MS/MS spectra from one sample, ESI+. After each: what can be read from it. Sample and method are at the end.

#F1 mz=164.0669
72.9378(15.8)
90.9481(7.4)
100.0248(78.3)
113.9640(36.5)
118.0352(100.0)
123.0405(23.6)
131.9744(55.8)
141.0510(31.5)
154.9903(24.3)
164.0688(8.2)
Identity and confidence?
Unknown. Eluted at 10.5 min.

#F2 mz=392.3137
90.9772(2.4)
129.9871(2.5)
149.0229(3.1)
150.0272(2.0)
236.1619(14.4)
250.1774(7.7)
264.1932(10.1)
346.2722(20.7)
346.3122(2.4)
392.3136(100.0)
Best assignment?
Ion formula C22H43NNaO3+; adduct and structure open. Another ion of the same compound would help confirm this. (p = 0.90). Eluted at 10.5 min.
Annotated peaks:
  m/z 392.3136 C22H43NNaO3+ (precursor)
  m/z 346.2722 C20H37NNaO2+ (C2H6O lost)
  m/z 236.1619 C12H23NNaO2+

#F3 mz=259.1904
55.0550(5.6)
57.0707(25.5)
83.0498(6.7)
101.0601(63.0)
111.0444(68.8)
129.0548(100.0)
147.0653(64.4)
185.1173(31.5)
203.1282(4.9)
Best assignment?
Level 2: dibutyladipate | C14H26O4 | [M+H]+ | CCCCOC(=O)CCCCC(=O)OCCCC. Belongs to Fatty Acyls. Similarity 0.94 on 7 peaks. Eluted at 10.5 min.
Annotated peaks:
  m/z 203.1282 C10H19O4+ (C4H8 lost)
  m/z 185.1173 C10H17O3+ (C4H10O lost)
  m/z 147.0653 C6H11O4+
  m/z 129.0548 C6H9O3+
  m/z 111.0444 C6H7O2+
  m/z 101.0601 C5H9O2+
  m/z 83.0498 C5H7O+

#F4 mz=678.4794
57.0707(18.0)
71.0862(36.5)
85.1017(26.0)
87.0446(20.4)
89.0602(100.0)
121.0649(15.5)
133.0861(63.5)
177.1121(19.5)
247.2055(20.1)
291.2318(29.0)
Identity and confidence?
Ion formula C35H68NO11+; adduct and structure open. (p = 0.99). Eluted at 10.7 min.
Annotated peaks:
  m/z 247.2055 C17H27O+
  m/z 177.1121 C8H17O4+
  m/z 133.0861 C6H13O3+
  m/z 121.0649 C8H9O+
  m/z 89.0602 C4H9O2+
  m/z 87.0446 C4H7O2+
  m/z 85.1017 C6H13+
  m/z 71.0862 C5H11+
  m/z 57.0707 C4H9+

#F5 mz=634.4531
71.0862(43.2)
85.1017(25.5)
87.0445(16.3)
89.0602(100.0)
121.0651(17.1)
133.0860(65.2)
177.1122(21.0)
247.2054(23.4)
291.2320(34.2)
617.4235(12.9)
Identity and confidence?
Ion formula C33H64NO10+; adduct and structure open. (p = 1.00). Eluted at 10.7 min.
Annotated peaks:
  m/z 291.2320 C19H31O2+
  m/z 177.1122 C8H17O4+
  m/z 133.0860 C6H13O3+
  m/z 121.0651 C8H9O+
  m/z 89.0602 C4H9O2+
  m/z 87.0445 C4H7O2+
  m/z 85.1017 C6H13+
  m/z 71.0862 C5H11+

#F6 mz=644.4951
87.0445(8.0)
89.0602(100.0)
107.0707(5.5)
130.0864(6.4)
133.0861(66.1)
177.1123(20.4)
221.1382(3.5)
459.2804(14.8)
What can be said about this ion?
C32H70NO11+; most likely C32H66O11 as [M+NH4]+. No structure assigned. (p = 0.90). Eluted at 10.8 min.
Candidates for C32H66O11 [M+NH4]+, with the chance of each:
  CCCCCCCCCCCCOCCOCCOCCOCCOCCOCCOCCOCCOCCOCCO (0.37)
  CC(C)CC(C)CC(CC(C)C)OCCOCCOCCOCCOCCOCCOCCOCCOCCOCCO (0.06)
  CCCCCCCCCCC(C)OCCOCCOCCOCCOCCOCCOCCOCCOCCOCCO (in silico) (0.04)
  something else (0.53)
Annotated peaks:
  m/z 459.2804 C20H43O11+
  m/z 177.1123 C8H17O4+
  m/z 133.0861 C6H13O3+
  m/z 107.0707 C4H11O3+
  m/z 89.0602 C4H9O2+
  m/z 87.0445 C4H7O2+

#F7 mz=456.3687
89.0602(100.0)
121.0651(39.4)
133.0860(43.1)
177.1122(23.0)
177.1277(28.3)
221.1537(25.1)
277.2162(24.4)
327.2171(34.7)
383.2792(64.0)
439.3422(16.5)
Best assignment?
C26H50NO5+; most likely C26H46O5 as [M+NH4]+. No structure assigned. (p = 0.95). Eluted at 11.3 min.
Annotated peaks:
  m/z 439.3422 C26H47O5+ (NH3 lost)
  m/z 327.2171 C18H31O5+
  m/z 221.1537 C14H21O2+
  m/z 177.1277 C12H17O+
  m/z 121.0651 C8H9O+

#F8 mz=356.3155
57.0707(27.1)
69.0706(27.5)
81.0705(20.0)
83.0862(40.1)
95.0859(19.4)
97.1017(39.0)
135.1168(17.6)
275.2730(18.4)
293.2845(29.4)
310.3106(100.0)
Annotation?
Ion formula C21H42NO3+; adduct and structure open. (p = 1.00). Eluted at 11.4 min.
Annotated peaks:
  m/z 310.3106 C20H40NO+ (CH2O2 lost)
  m/z 293.2845 C20H37O+ (CH5NO2 lost)
  m/z 135.1168 C10H15+
  m/z 97.1017 C7H13+
  m/z 95.0859 C7H11+
  m/z 83.0862 C6H11+
  m/z 81.0705 C6H9+
  m/z 69.0706 C5H9+
  m/z 57.0707 C4H9+

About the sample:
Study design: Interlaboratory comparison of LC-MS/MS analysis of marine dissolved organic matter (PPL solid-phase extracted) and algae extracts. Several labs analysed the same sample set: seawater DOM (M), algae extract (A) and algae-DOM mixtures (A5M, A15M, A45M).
Method: laboratory 7
Run type: blank
Study: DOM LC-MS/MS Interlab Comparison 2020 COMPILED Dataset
